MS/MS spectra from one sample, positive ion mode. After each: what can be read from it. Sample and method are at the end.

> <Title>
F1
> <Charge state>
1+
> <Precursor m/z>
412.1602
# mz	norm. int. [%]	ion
202.0777	100
303.1227	24	C17H19O5+
317.1021	24	C17H17O6+
331.1177	28	C18H19O6+
331.1542	30
334.1277	28	C17H20NO6+
335.1125	24	C17H19O7+
349.1282	46	C18H21O7+
359.1492	35
362.1227	32	C18H20NO7+
363.1072	23	C18H19O8+
377.1235	63	C19H21O8+
377.1596	48
380.1334	56	C18H22NO8+
394.1484	33	C19H24NO8+
395.1335	48	C19H23O9+
395.1701	35
412.1610	46	precursor
END
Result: Ion formula probably C19H26NO9+. RT = 4.5 min

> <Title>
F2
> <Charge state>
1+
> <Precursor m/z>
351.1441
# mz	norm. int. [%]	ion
202.0777	51
213.0910	25	C14H13O2+
227.1066	35	C15H15O2+
231.1016	33	C14H15O3+
245.0808	22	C14H13O4+
245.1172	37	C15H17O3+
259.0966	27	C15H15O4+
259.1329	33	C16H19O3+
273.1123	38	C16H17O4+
287.1280	46	C17H19O4+
291.1228	34	C16H19O5+
291.1341	25
305.1384	39	C17H21O5+
315.1230	30	C18H19O5+
319.1290	40
333.1334	56	C18H21O6+
333.1450	31
351.1428	100	precursor
END
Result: Composition C18H23O7+; not identified further. RT = 4.5 min

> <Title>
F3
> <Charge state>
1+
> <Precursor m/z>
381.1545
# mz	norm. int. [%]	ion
202.0777	100
215.1067	36	C14H15O2+
229.1222	36	C15H17O2+
243.1013	38	C15H15O3+
257.1172	45	C16H17O3+
271.1328	35	C17H19O3+
275.1279	40	C16H19O4+
285.1122	39	C17H17O4+
299.1028	38
299.1277	34	C18H19O4+
303.1229	60	C17H19O5+
317.1385	55	C18H21O5+
331.1292	50
335.1490	39	C18H23O6+
345.1334	44	C19H21O6+
349.1391	89
363.1433	71	C19H23O7+
381.1529	100	precursor
END
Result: Likely formula C19H24O8 ([M+H]+, ion C19H25O8+). RT = 4.5 min

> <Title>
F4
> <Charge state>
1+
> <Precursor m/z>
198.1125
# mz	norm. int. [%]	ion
124.0756	100	C7H10NO+
138.0913	27	C8H12NO+
166.0862	13	C9H12NO2+
180.1099	4
198.1124	64	precursor
END
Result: Likely formula C10H15NO3 ([M+H]+, ion C10H16NO3+). RT = 4.7 min

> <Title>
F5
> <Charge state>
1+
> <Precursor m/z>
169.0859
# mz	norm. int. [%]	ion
43.0178	6
71.0492	3
79.0542	4	C6H7+
81.0699	34	C6H9+
85.0648	6
95.0491	8	C6H7O+
95.0855	6
99.0440	10
99.0804	3
109.0647	100	C7H9O+
111.0440	8	C6H7O2+
123.0804	29
123.1168	3
127.0753	84	C7H11O2+
137.0597	47	C8H9O2+
141.0910	23
151.0753	25	C9H11O2+
169.0859	88	precursor
END
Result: Level 3: related to the [M+H-H2O]+ ion of Vanylglycol, COc1cc(C(O)CO)ccc1O, with +H2 (+2.0157 Da). (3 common, 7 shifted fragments) That gives C9H13O3+. The link is tentative. RT = 4.5 min

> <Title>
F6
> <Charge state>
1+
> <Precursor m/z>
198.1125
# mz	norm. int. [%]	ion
96.0808	3
110.0600	12	C6H8NO+
121.0648	2
124.0757	100	C7H10NO+
138.0550	2
138.0914	28	C8H12NO+
166.0863	18	C9H12NO2+
170.1176	3
180.1021	3
180.1100	3
198.1125	81	precursor
END
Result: Likely formula C10H15NO3 ([M+H]+, ion C10H16NO3+). RT = 4.6 min

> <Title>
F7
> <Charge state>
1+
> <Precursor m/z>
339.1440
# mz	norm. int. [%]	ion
59.0492	42	C3H7O+
137.0597	38	C8H9O2+
143.1179	36
196.0968	44
202.0777	53
215.1066	43	C14H15O2+
219.1016	39	C13H15O3+
233.1172	40	C14H17O3+
247.0965	40	C14H15O4+
261.1121	57	C15H17O4+
275.1278	51	C16H19O4+
279.1228	35	C15H19O5+
293.1385	45	C16H21O5+
303.1228	40	C17H19O5+
307.1291	39
321.1333	53	C17H21O6+
321.1449	55
339.1427	100	precursor
END
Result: Likely formula C17H22O7 ([M+H]+, ion C17H23O7+). RT = 4.6 min

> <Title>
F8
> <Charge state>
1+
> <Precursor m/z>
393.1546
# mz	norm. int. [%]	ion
202.0777	100
213.0908	21	C14H13O2+
241.1224	20	C16H17O2+
255.1016	24	C16H15O3+
255.1380	19	C17H19O2+
269.1173	22	C17H17O3+
283.1327	22	C18H19O3+
287.1279	28	C17H19O4+
297.1121	23	C18H17O4+
301.1071	18	C17H17O5+
315.1227	35	C18H19O5+
329.1385	38	C19H21O5+
347.1127	18	C18H19O7+
347.1487	30	C19H23O6+
357.1333	29	C20H21O6+
361.1398	25
375.1429	38	C20H23O7+
393.1527	88	precursor
END
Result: Likely formula C20H24O8 ([M+H]+, ion C20H25O8+). RT = 4.5 min

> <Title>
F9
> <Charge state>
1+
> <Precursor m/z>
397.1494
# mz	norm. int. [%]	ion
202.0777	100
217.0859	25	C13H13O3+
231.1017	35	C14H15O3+
245.1172	25	C15H17O3+
255.1017	28	C16H15O3+
259.0965	34	C15H15O4+
273.1123	38	C16H17O4+
277.1070	28	C15H17O5+
291.1229	27	C16H19O5+
301.1071	39	C17H17O5+
319.1176	45	C17H19O6+
333.1335	36	C18H21O6+
347.1124	32	C18H19O7+
351.1445	30	C18H23O7+
351.1704	26
361.1284	37	C19H21O7+
379.1386	37	C19H23O8+
397.1476	65	precursor
END
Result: Likely formula C19H24O9 ([M+H]+, ion C19H25O9+). RT = 4.7 min

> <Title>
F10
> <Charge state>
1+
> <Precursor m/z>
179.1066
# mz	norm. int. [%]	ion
91.0542	3	C7H7+
93.0698	6	C7H9+
95.0491	3	C6H7O+
95.0855	3	C7H11+
105.0698	7	C8H9+
107.0854	14	C8H11+
109.0647	4	C7H9O+
119.0855	7	C9H11+
121.0648	3	C8H9O+
133.0647	3	C9H9O+
133.1011	29	C10H13+
135.1167	3	C10H15+
137.0597	4	C8H9O2+
137.0961	7	C9H13O+
151.0753	4	C9H11O2+
151.1117	6	C10H15O+
161.0961	20	C11H13O+
179.1066	100	precursor
END
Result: Composition C11H15O2+; not identified further. RT = 4.7 min

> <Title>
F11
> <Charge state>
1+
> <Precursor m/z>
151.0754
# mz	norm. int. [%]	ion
43.0178	15	C2H3O+
45.0335	7	C2H5O+
55.0179	4	C3H3O+
67.0542	3	C5H7+
79.0542	6	C6H7+
81.0699	13	C6H9+
91.0542	4	C7H7+
93.0699	7	C7H9+
95.0491	29	C6H7O+
95.0855	12	C7H11+
105.0698	17	C8H9+
107.0855	5	C8H11+
109.0647	31	C7H9O+
109.1011	3
123.0804	49
133.0648	11	C9H9O+
133.1012	5
151.0753	100	precursor
END
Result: Composition C9H11O2+; not identified further. RT = 4.5 min

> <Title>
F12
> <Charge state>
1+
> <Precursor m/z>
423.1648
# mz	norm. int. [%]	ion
202.0777	83
213.0910	25	C14H13O2+
285.1123	35	C17H17O4+
299.1278	36	C18H19O4+
303.1224	25	C17H19O5+
317.1018	23	C17H17O6+
327.1229	25	C19H19O5+
331.1175	27	C18H19O6+
345.0974	27	C18H17O7+
345.1332	48	C19H21O6+
359.1489	41	C20H23O6+
377.1593	28	C20H25O7+
387.1435	34	C21H23O7+
391.1511	38
405.1173	23
405.1510	39
405.1685	37
423.1627	100	precursor
END
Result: Likely formula C21H26O9 ([M+H]+, ion C21H27O9+). RT = 4.6 min

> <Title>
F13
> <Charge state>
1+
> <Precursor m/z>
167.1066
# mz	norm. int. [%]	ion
43.0179	22	C2H3O+
55.0179	3
61.0284	3
71.0492	3
79.0542	16	C6H7+
81.0699	6	C6H9+
83.0491	3
84.9597	4
91.0542	8	C7H7+
93.0699	22	C7H9+
105.0698	15	C8H9+
107.0855	67	C8H11+
109.0648	25	C7H9O+
121.1012	30
125.0961	19	C8H13O+
131.0855	23	C10H11+
149.0961	100	C10H13O+
167.1067	47	precursor
END
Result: Composition C10H15O2+; not identified further. RT = 4.6 min

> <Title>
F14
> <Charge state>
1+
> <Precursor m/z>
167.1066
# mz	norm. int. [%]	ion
43.0178	10	C2H3O+
79.0542	7	C6H7+
81.0699	5	C6H9+
84.9597	5
91.0542	4	C7H7+
93.0699	9	C7H9+
97.0648	3	C6H9O+
105.0699	3	C8H9+
107.0491	3	C7H7O+
107.0855	50	C8H11+
109.0647	36	C7H9O+
121.1011	22
123.0804	3
125.0961	7	C8H13O+
131.0855	17	C10H11+
139.1118	3	C9H15O+
149.0961	41	C10H13O+
167.1066	100	precursor
END
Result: Composition C10H15O2+; not identified further. RT = 4.5 min

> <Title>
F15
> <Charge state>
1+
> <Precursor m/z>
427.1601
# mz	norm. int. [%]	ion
202.0777	100
229.0857	23	C14H13O3+
243.1017	28	C15H15O3+
257.1172	19	C16H17O3+
271.0966	25
275.0916	24	C15H15O5+
285.1122	27	C17H17O4+
289.1065	23	C16H17O5+
303.1230	39	C17H19O5+
313.1070	21	C18H17O5+
317.1022	24	C17H17O6+
331.1179	50	C18H19O6+
335.1128	22	C17H19O7+
349.1285	32	C18H21O7+
363.1443	29	C19H23O7+
377.1227	30	C19H21O8+
391.1392	25	C20H23O8+
427.1601	56	precursor
END
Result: Composition C20H27O10+; not identified further. RT = 4.5 min

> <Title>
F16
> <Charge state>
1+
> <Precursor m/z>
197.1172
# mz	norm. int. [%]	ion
81.0699	16	C6H9+
93.0699	20	C7H9+
95.0855	19	C7H11+
107.0855	27	C8H11+
109.0648	31	C7H9O+
109.1011	20	C8H13+
119.0855	18	C9H11+
123.0804	36
133.1012	32	C10H13+
135.1168	27	C10H15+
137.0597	48	C8H9O2+
137.0961	40	C9H13O+
151.0754	25	C9H11O2+
151.1118	24	C10H15O+
161.0961	27	C11H13O+
165.0546	17
179.1067	79	C11H15O2+
197.1172	100	precursor
END
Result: Likely formula C11H16O3 ([M+H]+, ion C11H17O3+). RT = 4.6 min.
Structure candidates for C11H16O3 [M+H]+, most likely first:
Loliolide, CC1(C)CC(O)CC2(C)OC(=O)C=C12: 0.14
none of these: 0.86

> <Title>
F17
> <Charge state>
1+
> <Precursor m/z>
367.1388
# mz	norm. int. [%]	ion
201.0909	28	C13H13O2+
202.0777	90
215.1067	31	C14H15O2+
229.0858	30	C14H13O3+
243.1016	33	C15H15O3+
247.0965	27	C14H15O4+
257.1171	26	C16H17O3+
261.1121	40	C15H17O4+
271.0966	31	C16H15O4+
275.0914	27	C15H15O5+
275.1281	28	C16H19O4+
289.1073	52	C16H17O5+
303.1229	41	C17H19O5+
307.1187	30
321.1335	33	C17H21O6+
335.1222	35
349.1284	53	C18H21O7+
367.1371	100	precursor
END
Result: Composition C18H23O8+; not identified further. RT = 4.6 min

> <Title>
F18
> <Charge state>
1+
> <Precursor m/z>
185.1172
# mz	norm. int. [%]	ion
43.0179	14	C2H3O+
67.0542	2
79.0542	9	C6H7+
81.0699	6	C6H9+
91.0542	5	C7H7+
93.0699	15	C7H9+
97.1012	3
105.0698	10	C8H9+
107.0855	43	C8H11+
109.0648	11	C7H9O+
111.0440	3
121.1011	24
125.0961	29	C8H13O+
131.0855	16	C10H11+
139.1117	3
149.0961	100	C10H13O+
167.1067	55	C10H15O2+
185.1155	3	precursor
END
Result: Likely formula C10H16O3 ([M+H]+, ion C10H17O3+). RT = 4.6 min.
Structure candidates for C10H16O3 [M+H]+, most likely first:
3-isopropenyl-6-oxoheptanoic acid, C=C(C)C(CCC(C)=O)CC(=O)O: 0.16
CC(=O)CCCCC1CCC(=O)O1 (in silico): 0.08
none of these: 0.76

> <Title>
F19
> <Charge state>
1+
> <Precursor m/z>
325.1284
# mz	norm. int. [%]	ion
173.0961	32	C12H13O+
177.0911	35	C11H13O2+
191.1067	31	C12H15O2+
201.0911	41	C13H13O2+
202.0777	59
205.0859	41	C12H13O3+
219.1016	53	C13H15O3+
233.0808	35	C13H13O4+
233.1173	33	C14H17O3+
247.0965	72	C14H15O4+
261.1121	44	C15H17O4+
265.1072	53	C14H17O5+
275.0916	32	C15H15O5+
279.1228	54	C15H19O5+
289.1072	32	C16H17O5+
307.1181	54	C16H19O6+
307.1546	31
325.1281	100	precursor
END
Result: Likely formula C16H20O7 ([M+H]+, ion C16H21O7+). RT = 4.5 min

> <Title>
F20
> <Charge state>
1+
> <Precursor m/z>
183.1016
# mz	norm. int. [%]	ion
67.0542	20	C5H7+
81.0699	13	C6H9+
91.0542	35	C7H7+
93.0698	27	C7H9+
95.0491	24	C6H7O+
95.0855	64	C7H11+
109.0647	29	C7H9O+
109.1011	41	C8H13+
113.0596	30	C6H9O2+
113.9636	14
119.0855	100	C9H11+
123.0440	13	C7H7O2+
123.0804	81
137.0961	88	C9H13O+
147.0804	14	C10H11O+
151.0753	11	C9H11O2+
165.0910	28	C10H13O2+
183.1015	38	precursor
END
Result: Composition C10H15O3+; not identified further. RT = 4.7 min

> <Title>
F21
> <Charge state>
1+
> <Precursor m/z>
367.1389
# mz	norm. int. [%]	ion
201.0909	34	C13H13O2+
202.0777	77
215.1065	39	C14H15O2+
243.1015	37	C15H15O3+
247.0964	34	C14H15O4+
261.1122	49	C15H17O4+
271.0966	38	C16H15O4+
275.1279	48	C16H19O4+
289.1073	49	C16H17O5+
303.1229	52	C17H19O5+
307.1177	33	C16H19O6+
321.1337	43	C17H21O6+
331.1181	32	C18H19O6+
335.1229	45
335.1605	38
349.1284	63	C18H21O7+
349.1647	35
367.1373	100	precursor
END
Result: Likely formula C18H22O8 ([M+H]+, ion C18H23O8+). RT = 4.4 min

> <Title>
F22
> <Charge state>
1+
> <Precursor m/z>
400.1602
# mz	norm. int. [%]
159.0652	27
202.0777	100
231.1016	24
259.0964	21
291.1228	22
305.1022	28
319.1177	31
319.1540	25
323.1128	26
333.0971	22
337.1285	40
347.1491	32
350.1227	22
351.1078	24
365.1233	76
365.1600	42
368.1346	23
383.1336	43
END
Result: Unassigned. RT = 4.5 min

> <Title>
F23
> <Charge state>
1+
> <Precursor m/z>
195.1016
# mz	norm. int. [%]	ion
89.0597	16
93.0699	13	C7H9+
107.0491	9	C7H7O+
107.0855	29	C8H11+
109.0648	10	C7H9O+
121.0648	12	C8H9O+
121.1011	16
131.0855	10	C10H11+
135.0441	10	C8H7O2+
135.0804	74	C9H11O+
135.1168	8
137.0597	8	C8H9O2+
149.0961	33	C10H13O+
153.0910	27	C9H13O2+
157.0496	8
163.0754	11	C10H11O2+
177.0910	36	C11H13O2+
195.1016	100	precursor
END
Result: Composition C11H15O3+; not identified further. RT = 4.7 min

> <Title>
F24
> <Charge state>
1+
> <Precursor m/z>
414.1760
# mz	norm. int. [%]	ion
120.0807	27
202.0777	85
273.1121	32	C16H17O4+
301.1071	31	C17H17O5+
315.1228	27	C18H19O5+
319.1178	37	C17H19O6+
333.1335	54	C18H21O6+
337.1283	28	C17H21O7+
347.1128	35	C18H19O7+
351.1440	57	C18H23O7+
361.1282	46	C19H21O7+
361.1648	27
365.1233	31	C18H21O8+
379.1031	29
379.1389	100	C19H23O8+
379.1751	30
397.1501	43	C19H25O9+
414.1748	26	precursor
END
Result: Composition C19H28NO9+; not identified further. RT = 4.5 min

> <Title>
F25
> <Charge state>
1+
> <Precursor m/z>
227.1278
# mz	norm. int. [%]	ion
91.0542	34	C7H7+
95.0491	20	C6H7O+
99.0440	13	C5H7O2+
107.0855	15	C8H11+
109.0648	45	C7H9O+
113.0597	100	C6H9O2+
121.1012	18
123.0804	42
135.0804	21	C9H11O+
145.1012	24	C11H13+
149.0961	31	C10H13O+
163.1118	40	C11H15O+
167.0703	13	C9H11O3+
169.0859	23	C9H13O3+
191.1067	66	C12H15O2+
202.0777	14
209.1172	49	C12H17O3+
227.1277	23	precursor
END
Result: Likely formula C12H18O4 ([M+H]+, ion C12H19O4+). RT = 4.7 min

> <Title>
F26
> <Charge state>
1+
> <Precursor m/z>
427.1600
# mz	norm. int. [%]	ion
202.0777	100
243.1015	31	C15H15O3+
247.0964	25	C14H15O4+
257.1176	25	C16H17O3+
271.0965	33
285.1120	31	C17H17O4+
289.1069	36	C16H17O5+
303.1228	30	C17H19O5+
317.1023	30	C17H17O6+
321.1335	24	C17H21O6+
331.1177	45	C18H19O6+
345.1332	24	C19H21O6+
349.1283	43	C18H21O7+
363.1436	32	C19H23O7+
377.1228	37	C19H21O8+
391.1391	31	C20H23O8+
409.1486	25	C20H25O9+
427.1597	70	precursor
END
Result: Best formula C20H26O10 as [M+H]+; not identified further. RT = 4.6 min

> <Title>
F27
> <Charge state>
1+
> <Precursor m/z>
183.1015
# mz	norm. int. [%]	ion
43.0178	7	C2H3O+
79.0542	5	C6H7+
81.0699	10	C6H9+
95.0491	9	C6H7O+
95.0855	13	C7H11+
105.0698	10	C8H9+
109.0648	39	C7H9O+
109.1011	5	C8H13+
113.9636	4
119.0855	9	C9H11+
123.0440	38	C7H7O2+
123.0804	46
133.0648	7	C9H9O+
137.0961	26	C9H13O+
147.0805	4	C10H11O+
151.0753	100	C9H11O2+
165.0910	20	C10H13O2+
183.1016	23	precursor
END
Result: Composition C10H15O3+; not identified further. RT = 4.4 min

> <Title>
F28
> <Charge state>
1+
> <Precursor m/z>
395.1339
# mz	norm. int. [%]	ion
202.0777	80
227.1067	21	C15H15O2+
271.0965	29	C16H15O4+
271.1328	23	C17H19O3+
289.1072	32	C16H17O5+
303.1229	24	C17H19O5+
313.1432	22
317.1023	31	C17H17O6+
317.1385	25	C18H21O5+
331.1176	23	C18H19O6+
331.1543	23
335.1130	26	C17H19O7+
349.1284	23	C18H21O7+
359.1486	25
363.1553	30
377.1224	29	C19H21O8+
377.1588	29
395.1317	100	precursor
END
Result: Composition C19H23O9+; not identified further. RT = 4.5 min

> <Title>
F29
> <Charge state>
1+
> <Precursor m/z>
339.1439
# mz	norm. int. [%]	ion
201.0909	41	C13H13O2+
202.0777	58
215.1066	42	C14H15O2+
219.1016	33	C13H15O3+
233.0809	34	C13H13O4+
233.1171	45	C14H17O3+
243.1016	31	C15H15O3+
247.0964	34	C14H15O4+
261.0757	33	C14H13O5+
261.1122	53	C15H17O4+
275.1279	53	C16H19O4+
279.1228	33	C15H19O5+
279.1340	34
293.1385	36	C16H21O5+
303.1229	37	C17H19O5+
307.1290	48
321.1332	57	C17H21O6+
339.1427	100	precursor
END
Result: Likely formula C17H22O7 ([M+H]+, ion C17H23O7+). RT = 4.5 min

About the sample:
Source given for the study: environmental samples
Preparation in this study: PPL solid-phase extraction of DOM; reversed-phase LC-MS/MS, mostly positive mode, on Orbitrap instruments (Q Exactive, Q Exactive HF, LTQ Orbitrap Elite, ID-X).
This injection: material: algae extract 15% in marine DOM; method: laboratory 19; extract: PPL solid-phase extraction
Data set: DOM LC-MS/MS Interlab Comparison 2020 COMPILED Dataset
